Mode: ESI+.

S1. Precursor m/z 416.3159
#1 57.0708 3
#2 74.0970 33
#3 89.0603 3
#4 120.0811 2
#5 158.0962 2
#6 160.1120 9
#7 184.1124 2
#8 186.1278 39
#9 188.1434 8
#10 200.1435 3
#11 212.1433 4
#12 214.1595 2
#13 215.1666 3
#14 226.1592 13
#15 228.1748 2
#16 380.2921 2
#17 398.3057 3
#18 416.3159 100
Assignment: Ion formula C26H42NO3+; adduct and structure open. Eluted at 5.0 min.
Peak assignments: 57.0708 = C4H9+ | 74.0970 = C4H12N+ | 158.0962 = C11H12N+ | 160.1120 = C11H14N+ | 184.1124 = C13H14N+ | 186.1278 = C13H16N+ | 188.1434 = C13H18N+ | 200.1435 = C14H18N+ | 212.1433 = C15H18N+ | 214.1595 = C15H20N+ | 226.1592 = C16H20N+ | 228.1748 = C16H22N+ | 398.3057 = C26H40NO2+ | 416.3159 = C26H42NO3+ (precursor)

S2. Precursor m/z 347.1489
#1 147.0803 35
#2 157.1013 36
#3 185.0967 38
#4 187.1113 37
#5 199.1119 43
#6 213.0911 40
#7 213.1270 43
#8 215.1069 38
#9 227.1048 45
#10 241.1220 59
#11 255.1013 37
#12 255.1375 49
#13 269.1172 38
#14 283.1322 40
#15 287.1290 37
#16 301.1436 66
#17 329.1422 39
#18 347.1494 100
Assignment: C19H23O6+; most likely C19H22O6 as [M+H]+. No structure assigned. Eluted at 4.7 min.
Peak assignments: 147.0803 = C10H11O+ | 157.1013 = C12H13+ | 185.0967 = C13H13O+ | 187.1113 = C13H15O+ | 199.1119 = C14H15O+ | 213.0911 = C14H13O2+ | 213.1270 = C15H17O+ | 215.1069 = C14H15O2+ | 241.1220 = C16H17O2+ | 255.1013 = C16H15O3+ | 269.1172 = C17H17O3+ | 287.1290 = C17H19O4+ | 301.1436 = C18H21O4+ | 347.1494 = C19H23O6+ (precursor)

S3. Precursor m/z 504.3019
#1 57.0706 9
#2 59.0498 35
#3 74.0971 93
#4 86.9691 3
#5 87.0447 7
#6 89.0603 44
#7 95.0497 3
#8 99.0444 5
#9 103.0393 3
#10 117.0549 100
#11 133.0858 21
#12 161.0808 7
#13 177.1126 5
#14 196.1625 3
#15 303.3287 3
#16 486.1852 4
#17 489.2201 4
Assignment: Ion formula C21H46NO12+; adduct and structure open. Eluted at 4.0 min.
Peak assignments: 57.0706 = C4H9+ | 59.0498 = C3H7O+ | 87.0447 = C4H7O2+ | 89.0603 = C4H9O2+ | 99.0444 = C5H7O2+ | 117.0549 = C5H9O3+ | 133.0858 = C6H13O3+ | 161.0808 = C7H13O4+ | 177.1126 = C8H17O4+

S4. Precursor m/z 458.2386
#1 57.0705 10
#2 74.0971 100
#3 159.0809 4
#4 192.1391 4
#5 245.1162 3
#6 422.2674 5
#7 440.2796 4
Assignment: No annotation. Eluted at 4.5 min.

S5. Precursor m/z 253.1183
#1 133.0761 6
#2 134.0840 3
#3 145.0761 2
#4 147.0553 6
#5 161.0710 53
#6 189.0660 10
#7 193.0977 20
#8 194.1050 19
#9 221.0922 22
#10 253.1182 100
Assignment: C12H17N2O4+; most likely C12H16N2O4 as [M+H]+. No structure assigned. Eluted at 4.8 min.
Possible structures for C12H16N2O4 [M+H]+ (probability): methyl 3-[5-(3-methoxy-3-oxopropyl)pyrazin-2-yl]propanoate, COC(=O)CCc1cnc(CCC(=O)OC)cn1, p=0.11 | not listed, p=0.89
Peak assignments: 133.0761 = C8H9N2+ | 145.0761 = C9H9N2+ | 147.0553 = C8H7N2O+ | 161.0710 = C9H9N2O+ | 189.0660 = C10H9N2O2+ | 193.0977 = C10H13N2O2+ | 194.1050 = C10H14N2O2+• | 221.0922 = C11H13N2O3+ | 253.1182 = C12H17N2O4+ (precursor)

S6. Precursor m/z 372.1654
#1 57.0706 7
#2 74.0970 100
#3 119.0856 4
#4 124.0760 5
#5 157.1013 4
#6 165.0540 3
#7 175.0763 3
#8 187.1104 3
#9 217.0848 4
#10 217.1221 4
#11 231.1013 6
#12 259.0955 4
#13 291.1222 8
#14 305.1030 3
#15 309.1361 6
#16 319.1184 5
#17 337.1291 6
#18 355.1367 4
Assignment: Ion formula C17H26NO8+; adduct and structure open. Eluted at 4.2 min.
Peak assignments: 57.0706 = C4H9+ | 231.1013 = C14H15O3+ | 319.1184 = C17H19O6+ | 337.1291 = C17H21O7+

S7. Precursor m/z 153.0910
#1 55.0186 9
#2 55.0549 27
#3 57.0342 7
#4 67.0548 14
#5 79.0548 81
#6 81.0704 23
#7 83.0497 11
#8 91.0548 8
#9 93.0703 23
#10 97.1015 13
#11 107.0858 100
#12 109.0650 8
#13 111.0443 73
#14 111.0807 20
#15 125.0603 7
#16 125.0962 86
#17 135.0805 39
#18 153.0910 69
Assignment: Ion formula C9H13O2+; adduct and structure open. Possibly formed in the source. Eluted at 4.8 min.
Peak assignments: 55.0186 = C3H3O+ | 55.0549 = C4H7+ | 57.0342 = C3H5O+ | 67.0548 = C5H7+ | 79.0548 = C6H7+ | 81.0704 = C6H9+ | 83.0497 = C5H7O+ | 91.0548 = C7H7+ | 93.0703 = C7H9+ | 97.1015 = C7H13+ | 107.0858 = C8H11+ | 109.0650 = C7H9O+ | 111.0443 = C6H7O2+ | 111.0807 = C7H11O+ | 125.0603 = C7H9O2+ | 125.0962 = C8H13O+ | 135.0805 = C9H11O+ | 153.0910 = C9H13O2+ (precursor)

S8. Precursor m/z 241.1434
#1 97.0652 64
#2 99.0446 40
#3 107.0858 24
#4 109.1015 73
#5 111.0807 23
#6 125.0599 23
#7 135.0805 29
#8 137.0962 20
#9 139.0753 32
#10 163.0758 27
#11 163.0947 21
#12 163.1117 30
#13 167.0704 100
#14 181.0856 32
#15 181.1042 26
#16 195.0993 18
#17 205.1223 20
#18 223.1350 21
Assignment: C13H21O4+; most likely C13H20O4 as [M+H]+. No structure assigned. Eluted at 4.1 min.
Peak assignments: 97.0652 = C6H9O+ | 99.0446 = C5H7O2+ | 107.0858 = C8H11+ | 109.1015 = C8H13+ | 111.0807 = C7H11O+ | 125.0599 = C7H9O2+ | 135.0805 = C9H11O+ | 137.0962 = C9H13O+ | 139.0753 = C8H11O2+ | 163.0758 = C10H11O2+ | 163.1117 = C11H15O+ | 167.0704 = C9H11O3+ | 181.0856 = C10H13O3+ | 205.1223 = C13H17O2+

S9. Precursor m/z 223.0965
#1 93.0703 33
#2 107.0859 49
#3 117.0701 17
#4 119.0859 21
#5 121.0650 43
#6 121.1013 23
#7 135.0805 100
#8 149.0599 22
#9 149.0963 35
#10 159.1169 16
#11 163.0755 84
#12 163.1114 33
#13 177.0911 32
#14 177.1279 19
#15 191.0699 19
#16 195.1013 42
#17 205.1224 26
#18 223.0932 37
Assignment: Ion formula C12H15O4+; adduct and structure open. Eluted at 5.0 min.
Peak assignments: 93.0703 = C7H9+ | 107.0859 = C8H11+ | 117.0701 = C9H9+ | 119.0859 = C9H11+ | 121.0650 = C8H9O+ | 121.1013 = C9H13+ | 135.0805 = C9H11O+ | 149.0599 = C9H9O2+ | 149.0963 = C10H13O+ | 163.0755 = C10H11O2+ | 177.0911 = C11H13O2+ | 191.0699 = C11H11O3+ | 195.1013 = C11H15O3+

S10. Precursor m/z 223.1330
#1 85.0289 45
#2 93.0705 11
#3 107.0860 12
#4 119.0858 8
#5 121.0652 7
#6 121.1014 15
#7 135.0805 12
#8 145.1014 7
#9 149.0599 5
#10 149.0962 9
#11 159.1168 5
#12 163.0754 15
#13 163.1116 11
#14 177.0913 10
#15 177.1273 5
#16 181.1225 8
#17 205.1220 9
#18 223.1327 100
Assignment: Ion formula C13H19O3+; adduct and structure open. Eluted at 4.5 min.
Peak assignments: 85.0289 = C4H5O2+ | 93.0705 = C7H9+ | 107.0860 = C8H11+ | 119.0858 = C9H11+ | 121.0652 = C8H9O+ | 121.1014 = C9H13+ | 135.0805 = C9H11O+ | 145.1014 = C11H13+ | 149.0599 = C9H9O2+ | 149.0962 = C10H13O+ | 159.1168 = C12H15+ | 163.0754 = C10H11O2+ | 163.1116 = C11H15O+ | 177.0913 = C11H13O2+ | 177.1273 = C12H17O+ | 181.1225 = C11H17O2+ | 205.1220 = C13H17O2+ | 223.1327 = C13H19O3+ (precursor)

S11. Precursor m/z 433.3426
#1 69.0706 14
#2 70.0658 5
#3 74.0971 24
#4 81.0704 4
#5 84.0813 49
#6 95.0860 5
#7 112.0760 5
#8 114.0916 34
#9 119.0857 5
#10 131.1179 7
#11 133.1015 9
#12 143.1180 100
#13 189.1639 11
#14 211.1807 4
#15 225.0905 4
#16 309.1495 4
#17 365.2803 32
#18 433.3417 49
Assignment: Ion formula C26H45N2O3+; adduct and structure open. Eluted at 5.0 min.
Peak assignments: 69.0706 = C5H9+ | 70.0658 = C4H8N+ | 74.0971 = C4H12N+ | 81.0704 = C6H9+ | 84.0813 = C5H10N+ | 95.0860 = C7H11+ | 112.0760 = C6H10NO+ | 114.0916 = C6H12NO+ | 119.0857 = C9H11+ | 131.1179 = C6H15N2O+ | 133.1015 = C10H13+ | 143.1180 = C7H15N2O+ | 189.1639 = C14H21+ | 211.1807 = C12H23N2O+ | 365.2803 = C21H37N2O3+ | 433.3417 = C26H45N2O3+ (precursor)

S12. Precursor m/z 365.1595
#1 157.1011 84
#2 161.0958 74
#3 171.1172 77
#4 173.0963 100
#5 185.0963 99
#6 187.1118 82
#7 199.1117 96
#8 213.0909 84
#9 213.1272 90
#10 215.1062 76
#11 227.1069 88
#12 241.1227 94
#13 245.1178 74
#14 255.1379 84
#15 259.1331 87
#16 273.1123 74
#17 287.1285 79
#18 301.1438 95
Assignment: C19H25O7+; most likely C19H24O7 as [M+H]+. No structure assigned. Eluted at 5.0 min.
Peak assignments: 157.1011 = C12H13+ | 161.0958 = C11H13O+ | 171.1172 = C13H15+ | 173.0963 = C12H13O+ | 185.0963 = C13H13O+ | 187.1118 = C13H15O+ | 199.1117 = C14H15O+ | 213.0909 = C14H13O2+ | 213.1272 = C15H17O+ | 227.1069 = C15H15O2+ | 241.1227 = C16H17O2+ | 245.1178 = C15H17O3+ | 255.1379 = C17H19O2+ | 259.1331 = C16H19O3+ | 273.1123 = C16H17O4+ | 287.1285 = C17H19O4+ | 301.1438 = C18H21O4+

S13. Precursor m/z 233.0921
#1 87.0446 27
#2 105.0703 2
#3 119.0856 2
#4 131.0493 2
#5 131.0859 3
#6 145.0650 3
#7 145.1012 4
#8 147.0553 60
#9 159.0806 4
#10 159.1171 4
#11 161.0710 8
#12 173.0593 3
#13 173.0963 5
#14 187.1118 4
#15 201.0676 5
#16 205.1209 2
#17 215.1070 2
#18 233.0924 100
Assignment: C12H13N2O3+; most likely C12H12N2O3 as [M+H]+. No structure assigned. Eluted at 4.6 min.
Possible structures for C12H12N2O3 [M+H]+ (probability): methyl 3-(4-oxoquinazolin-3-yl)propanoate, COC(=O)CCn1cnc2ccccc2c1=O, p=0.23 | not listed, p=0.77
Peak assignments: 87.0446 = C4H7O2+ | 131.0859 = C10H11+ | 145.0650 = C10H9O+ | 145.1012 = C11H13+ | 147.0553 = C8H7N2O+ | 159.0806 = C11H11O+ | 161.0710 = C9H9N2O+ | 173.0593 = C11H9O2+ | 233.0924 = C12H13N2O3+ (precursor)

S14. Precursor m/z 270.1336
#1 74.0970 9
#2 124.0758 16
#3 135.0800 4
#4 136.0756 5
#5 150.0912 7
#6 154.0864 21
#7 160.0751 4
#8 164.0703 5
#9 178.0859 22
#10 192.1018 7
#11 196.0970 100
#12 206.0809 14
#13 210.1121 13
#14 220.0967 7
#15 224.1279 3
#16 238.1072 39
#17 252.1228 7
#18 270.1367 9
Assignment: Ion formula C13H20NO5+; adduct and structure open. Eluted at 4.1 min.
Peak assignments: 74.0970 = C4H12N+ | 124.0758 = C7H10NO+ | 136.0756 = C8H10NO+ | 150.0912 = C9H12NO+ | 154.0864 = C8H12NO2+ | 164.0703 = C9H10NO2+ | 178.0859 = C10H12NO2+ | 192.1018 = C11H14NO2+ | 196.0970 = C10H14NO3+ | 206.0809 = C11H12NO3+ | 210.1121 = C11H16NO3+ | 220.0967 = C12H14NO3+ | 238.1072 = C12H16NO4+ | 252.1228 = C13H18NO4+ | 270.1367 = C13H20NO5+ (precursor)

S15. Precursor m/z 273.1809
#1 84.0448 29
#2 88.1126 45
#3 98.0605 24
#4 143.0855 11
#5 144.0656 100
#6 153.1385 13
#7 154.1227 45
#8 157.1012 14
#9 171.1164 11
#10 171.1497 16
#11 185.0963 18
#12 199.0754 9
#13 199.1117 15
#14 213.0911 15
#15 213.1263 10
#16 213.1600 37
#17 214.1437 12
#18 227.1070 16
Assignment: C13H25N2O4+; most likely C13H24N2O4 as [M+H]+. No structure assigned. Eluted at 4.5 min.
Peak assignments: 84.0448 = C4H6NO+ | 88.1126 = C5H14N+ | 98.0605 = C5H8NO+ | 143.0855 = C11H11+ | 144.0656 = C6H10NO3+ | 153.1385 = C9H17N2+ | 154.1227 = C9H16NO+ | 157.1012 = C12H13+ | 171.1497 = C9H19N2O+ | 213.1600 = C11H21N2O2+ | 214.1437 = C11H20NO3+

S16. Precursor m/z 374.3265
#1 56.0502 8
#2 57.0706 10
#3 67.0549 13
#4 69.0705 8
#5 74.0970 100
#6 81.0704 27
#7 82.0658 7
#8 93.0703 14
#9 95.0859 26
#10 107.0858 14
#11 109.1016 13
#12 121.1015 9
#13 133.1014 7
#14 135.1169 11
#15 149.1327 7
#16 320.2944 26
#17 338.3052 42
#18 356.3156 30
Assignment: C21H44NO4+; most likely C21H43NO4 as [M+H]+. No structure assigned. Eluted at 4.7 min.
Peak assignments: 56.0502 = C3H6N+ | 57.0706 = C4H9+ | 67.0549 = C5H7+ | 69.0705 = C5H9+ | 74.0970 = C4H12N+ | 81.0704 = C6H9+ | 82.0658 = C5H8N+ | 93.0703 = C7H9+ | 95.0859 = C7H11+ | 107.0858 = C8H11+ | 109.1016 = C8H13+ | 121.1015 = C9H13+ | 133.1014 = C10H13+ | 135.1169 = C10H15+ | 149.1327 = C11H17+

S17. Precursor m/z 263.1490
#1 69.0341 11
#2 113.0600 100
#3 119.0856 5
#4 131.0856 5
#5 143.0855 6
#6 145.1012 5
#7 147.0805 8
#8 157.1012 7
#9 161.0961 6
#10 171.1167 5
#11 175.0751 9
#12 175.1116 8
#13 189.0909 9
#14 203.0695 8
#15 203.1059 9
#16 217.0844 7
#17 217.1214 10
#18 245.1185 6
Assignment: C12H23O6+; most likely C12H22O6 as [M+H]+. No structure assigned. Eluted at 4.2 min.
Possible structures for C12H22O6 [M+H]+ (probability): C=C(C)C(=O)OCCOCCOCCOCCO, p=0.05 | CC=CC(=O)OCCOCCOCCOCCO, p=0.04 | O=C(OCCOCCOCCOCCO)C1CC1 (in silico), p=0.03 | not listed, p=0.88
Peak assignments: 69.0341 = C4H5O+ | 113.0600 = C6H9O2+ | 119.0856 = C9H11+ | 131.0856 = C10H11+ | 143.0855 = C11H11+ | 145.1012 = C11H13+ | 147.0805 = C10H11O+ | 161.0961 = C11H13O+ | 175.0751 = C11H11O2+

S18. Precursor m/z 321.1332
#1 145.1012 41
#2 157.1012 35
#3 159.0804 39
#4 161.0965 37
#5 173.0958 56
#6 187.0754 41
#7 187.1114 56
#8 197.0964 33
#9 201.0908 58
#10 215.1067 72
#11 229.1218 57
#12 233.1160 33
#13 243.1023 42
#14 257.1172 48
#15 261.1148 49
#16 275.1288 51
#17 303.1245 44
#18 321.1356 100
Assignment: C17H21O6+; most likely C17H20O6 as [M+H]+. No structure assigned. Eluted at 4.3 min.
Peak assignments: 145.1012 = C11H13+ | 157.1012 = C12H13+ | 159.0804 = C11H11O+ | 161.0965 = C11H13O+ | 173.0958 = C12H13O+ | 187.0754 = C12H11O2+ | 187.1114 = C13H15O+ | 197.0964 = C14H13O+ | 201.0908 = C13H13O2+ | 215.1067 = C14H15O2+ | 243.1023 = C15H15O3+ | 257.1172 = C16H17O3+ | 275.1288 = C16H19O4+ | 321.1356 = C17H21O6+ (precursor)

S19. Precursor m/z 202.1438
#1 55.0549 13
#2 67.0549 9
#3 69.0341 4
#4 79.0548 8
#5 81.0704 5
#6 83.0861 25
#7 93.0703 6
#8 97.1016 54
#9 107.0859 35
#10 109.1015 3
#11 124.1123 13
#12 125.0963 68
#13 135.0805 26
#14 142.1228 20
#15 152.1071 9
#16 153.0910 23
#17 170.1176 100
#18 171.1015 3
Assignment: Ion formula C10H20NO3+; adduct and structure open. Class: Fatty Acyls. Eluted at 4.8 min.
Peak assignments: 55.0549 = C4H7+ | 67.0549 = C5H7+ | 69.0341 = C4H5O+ | 79.0548 = C6H7+ | 81.0704 = C6H9+ | 83.0861 = C6H11+ | 93.0703 = C7H9+ | 97.1016 = C7H13+ | 107.0859 = C8H11+ | 124.1123 = C8H14N+ | 125.0963 = C8H13O+ | 135.0805 = C9H11O+ | 142.1228 = C8H16NO+ | 152.1071 = C9H14NO+ | 153.0910 = C9H13O2+ | 170.1176 = C9H16NO2+

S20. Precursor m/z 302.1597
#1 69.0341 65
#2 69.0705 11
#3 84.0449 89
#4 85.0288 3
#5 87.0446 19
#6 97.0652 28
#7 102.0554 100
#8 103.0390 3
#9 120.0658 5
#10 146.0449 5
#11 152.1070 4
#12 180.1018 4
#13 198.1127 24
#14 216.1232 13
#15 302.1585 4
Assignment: C14H24NO6+; most likely C14H23NO6 as [M+H]+. No structure assigned. Eluted at 4.9 min.
Peak assignments: 69.0341 = C4H5O+ | 69.0705 = C5H9+ | 84.0449 = C4H6NO+ | 87.0446 = C4H7O2+ | 97.0652 = C6H9O+ | 102.0554 = C4H8NO2+ | 120.0658 = C4H10NO3+ | 146.0449 = C5H8NO4+ | 180.1018 = C10H14NO2+ | 198.1127 = C10H16NO3+ | 216.1232 = C10H18NO4+ | 302.1585 = C14H24NO6+ (precursor)

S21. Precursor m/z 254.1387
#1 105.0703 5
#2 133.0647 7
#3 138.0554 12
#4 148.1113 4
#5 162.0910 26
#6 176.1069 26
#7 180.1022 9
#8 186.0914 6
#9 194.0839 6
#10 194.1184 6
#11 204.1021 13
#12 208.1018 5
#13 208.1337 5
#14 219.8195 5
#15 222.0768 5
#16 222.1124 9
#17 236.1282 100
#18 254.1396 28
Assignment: C13H20NO4+; most likely C13H19NO4 as [M+H]+. No structure assigned. Eluted at 4.5 min.
Peak assignments: 105.0703 = C8H9+ | 133.0647 = C9H9O+ | 138.0554 = C7H8NO2+ | 162.0910 = C10H12NO+ | 176.1069 = C11H14NO+ | 180.1022 = C10H14NO2+ | 186.0914 = C12H12NO+ | 194.1184 = C11H16NO2+ | 204.1021 = C12H14NO2+ | 208.1337 = C12H18NO2+ | 222.1124 = C12H16NO3+ | 236.1282 = C13H18NO3+ | 254.1396 = C13H20NO4+ (precursor)

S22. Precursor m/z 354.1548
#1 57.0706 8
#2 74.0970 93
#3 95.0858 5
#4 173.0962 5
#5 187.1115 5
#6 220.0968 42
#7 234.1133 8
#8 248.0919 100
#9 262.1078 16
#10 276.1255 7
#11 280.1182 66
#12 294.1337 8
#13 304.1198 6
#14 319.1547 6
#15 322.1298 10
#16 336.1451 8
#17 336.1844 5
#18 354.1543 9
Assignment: Ion formula C17H24NO7+; adduct and structure open. Eluted at 5.0 min.
Peak assignments: 57.0706 = C4H9+ | 74.0970 = C4H12N+ | 95.0858 = C7H11+ | 173.0962 = C12H13O+ | 187.1115 = C13H15O+ | 220.0968 = C12H14NO3+ | 234.1133 = C13H16NO3+ | 248.0919 = C13H14NO4+ | 262.1078 = C14H16NO4+ | 280.1182 = C14H18NO5+ | 294.1337 = C15H20NO5+ | 304.1198 = C16H18NO5+ | 322.1298 = C16H20NO6+ | 336.1451 = C17H22NO6+ | 354.1543 = C17H24NO7+ (precursor)

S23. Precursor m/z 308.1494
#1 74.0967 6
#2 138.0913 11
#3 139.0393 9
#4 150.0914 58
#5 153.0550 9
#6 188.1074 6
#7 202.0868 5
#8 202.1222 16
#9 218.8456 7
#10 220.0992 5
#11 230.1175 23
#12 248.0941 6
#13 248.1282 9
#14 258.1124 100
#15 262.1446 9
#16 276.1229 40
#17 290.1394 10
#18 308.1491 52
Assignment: C16H22NO5+; most likely C16H21NO5 as [M+H]+. No structure assigned. Eluted at 5.0 min.
Peak assignments: 74.0967 = C4H12N+ | 138.0913 = C8H12NO+ | 139.0393 = C7H7O3+ | 150.0914 = C9H12NO+ | 153.0550 = C8H9O3+ | 188.1074 = C12H14NO+ | 202.0868 = C12H12NO2+ | 202.1222 = C13H16NO+ | 230.1175 = C14H16NO2+ | 248.1282 = C14H18NO3+ | 258.1124 = C15H16NO3+ | 262.1446 = C15H20NO3+ | 276.1229 = C15H18NO4+ | 290.1394 = C16H20NO4+ | 308.1491 = C16H22NO5+ (precursor)

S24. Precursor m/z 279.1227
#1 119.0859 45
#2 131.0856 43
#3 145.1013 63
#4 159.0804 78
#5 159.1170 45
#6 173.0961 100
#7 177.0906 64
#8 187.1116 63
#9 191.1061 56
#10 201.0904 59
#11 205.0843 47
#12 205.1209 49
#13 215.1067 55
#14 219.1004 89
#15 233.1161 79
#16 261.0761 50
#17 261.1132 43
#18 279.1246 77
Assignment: Ion formula C15H19O5+; adduct and structure open. Eluted at 4.3 min.
Peak assignments: 119.0859 = C9H11+ | 131.0856 = C10H11+ | 145.1013 = C11H13+ | 159.0804 = C11H11O+ | 159.1170 = C12H15+ | 173.0961 = C12H13O+ | 177.0906 = C11H13O2+ | 187.1116 = C13H15O+ | 215.1067 = C14H15O2+ | 261.1132 = C15H17O4+ | 279.1246 = C15H19O5+ (precursor)

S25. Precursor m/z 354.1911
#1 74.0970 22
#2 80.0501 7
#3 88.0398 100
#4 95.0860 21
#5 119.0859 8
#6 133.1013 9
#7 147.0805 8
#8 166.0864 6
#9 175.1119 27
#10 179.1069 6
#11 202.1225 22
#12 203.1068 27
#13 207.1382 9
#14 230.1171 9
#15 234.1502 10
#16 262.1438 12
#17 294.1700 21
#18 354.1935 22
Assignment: C18H28NO6+; most likely C18H27NO6 as [M+H]+. No structure assigned. Eluted at 4.4 min.
Possible structures for C18H27NO6 [M+H]+ (probability): COC(=O)CC1C(C(C)=CC=CC(C)C(=O)OC)CNC1C(=O)OC (in silico), p=0.14 | not listed, p=0.86
Peak assignments: 74.0970 = C4H12N+ | 80.0501 = C5H6N+ | 88.0398 = C3H6NO2+ | 95.0860 = C7H11+ | 119.0859 = C9H11+ | 133.1013 = C10H13+ | 147.0805 = C10H11O+ | 166.0864 = C9H12NO2+ | 175.1119 = C12H15O+ | 179.1069 = C11H15O2+ | 202.1225 = C13H16NO+ | 203.1068 = C13H15O2+ | 207.1382 = C13H19O2+ | 234.1502 = C14H20NO2+ | 262.1438 = C15H20NO3+ | 294.1700 = C16H24NO4+ | 354.1935 = C18H28NO6+ (precursor)

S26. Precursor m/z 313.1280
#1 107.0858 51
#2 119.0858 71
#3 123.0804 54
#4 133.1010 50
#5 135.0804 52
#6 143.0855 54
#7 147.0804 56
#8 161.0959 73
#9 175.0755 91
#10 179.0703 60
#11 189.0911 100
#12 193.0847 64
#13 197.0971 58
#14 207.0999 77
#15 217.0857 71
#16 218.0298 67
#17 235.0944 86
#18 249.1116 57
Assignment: C15H21O7+; most likely C15H20O7 as [M+H]+. No structure assigned. Eluted at 4.2 min.
Peak assignments: 107.0858 = C8H11+ | 119.0858 = C9H11+ | 123.0804 = C8H11O+ | 133.1010 = C10H13+ | 135.0804 = C9H11O+ | 143.0855 = C11H11+ | 147.0804 = C10H11O+ | 161.0959 = C11H13O+ | 175.0755 = C11H11O2+ | 179.0703 = C10H11O3+ | 189.0911 = C12H13O2+ | 197.0971 = C14H13O+ | 217.0857 = C13H13O3+

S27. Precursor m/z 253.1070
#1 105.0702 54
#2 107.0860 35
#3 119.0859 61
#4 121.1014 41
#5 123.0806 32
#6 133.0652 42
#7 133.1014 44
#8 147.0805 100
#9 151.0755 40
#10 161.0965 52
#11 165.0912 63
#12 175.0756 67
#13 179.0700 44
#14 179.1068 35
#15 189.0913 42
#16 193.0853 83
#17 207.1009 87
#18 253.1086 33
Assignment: Ion formula C13H17O5+; adduct and structure open. Eluted at 4.6 min.
Peak assignments: 105.0702 = C8H9+ | 107.0860 = C8H11+ | 119.0859 = C9H11+ | 121.1014 = C9H13+ | 123.0806 = C8H11O+ | 133.0652 = C9H9O+ | 133.1014 = C10H13+ | 147.0805 = C10H11O+ | 151.0755 = C9H11O2+ | 161.0965 = C11H13O+ | 165.0912 = C10H13O2+ | 175.0756 = C11H11O2+ | 179.0700 = C10H11O3+ | 179.1068 = C11H15O2+ | 189.0913 = C12H13O2+ | 253.1086 = C13H17O5+ (precursor)

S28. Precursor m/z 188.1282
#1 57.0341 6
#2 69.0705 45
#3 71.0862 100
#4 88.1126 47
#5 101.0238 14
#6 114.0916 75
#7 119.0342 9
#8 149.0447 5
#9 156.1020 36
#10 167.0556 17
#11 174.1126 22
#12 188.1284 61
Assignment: C9H18NO3+; most likely C9H17NO3 as [M+H]+. No structure assigned. Eluted at 4.6 min.
Peak assignments: 57.0341 = C3H5O+ | 69.0705 = C5H9+ | 71.0862 = C5H11+ | 88.1126 = C5H14N+ | 101.0238 = C4H5O3+ | 114.0916 = C6H12NO+ | 156.1020 = C8H14NO2+ | 174.1126 = C8H16NO3+ | 188.1284 = C9H18NO3+ (precursor)

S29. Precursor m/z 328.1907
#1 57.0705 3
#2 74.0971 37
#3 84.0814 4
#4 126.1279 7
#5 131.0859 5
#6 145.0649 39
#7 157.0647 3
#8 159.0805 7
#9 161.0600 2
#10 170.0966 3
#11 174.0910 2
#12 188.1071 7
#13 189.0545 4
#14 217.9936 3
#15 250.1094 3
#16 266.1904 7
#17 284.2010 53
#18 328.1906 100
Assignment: Ion formula C20H26NO3+; adduct and structure open. Eluted at 4.5 min.
Peak assignments: 57.0705 = C4H9+ | 74.0971 = C4H12N+ | 84.0814 = C5H10N+ | 126.1279 = C8H16N+ | 131.0859 = C10H11+ | 145.0649 = C10H9O+ | 157.0647 = C11H9O+ | 159.0805 = C11H11O+ | 161.0600 = C10H9O2+ | 170.0966 = C12H12N+ | 174.0910 = C11H12NO+ | 188.1071 = C12H14NO+ | 189.0545 = C11H9O3+ | 266.1904 = C19H24N+ | 284.2010 = C19H26NO+ | 328.1906 = C20H26NO3+ (precursor)

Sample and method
Source given for the study: environmental samples
Mass spectrometer: Q Exactive HF
Preparation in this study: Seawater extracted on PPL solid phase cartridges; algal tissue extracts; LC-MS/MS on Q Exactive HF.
This injection: setting: kelp forest site 1; water position: Benthos; material: seawater dissolved organic matter; extract: PPL solid phase extraction
Data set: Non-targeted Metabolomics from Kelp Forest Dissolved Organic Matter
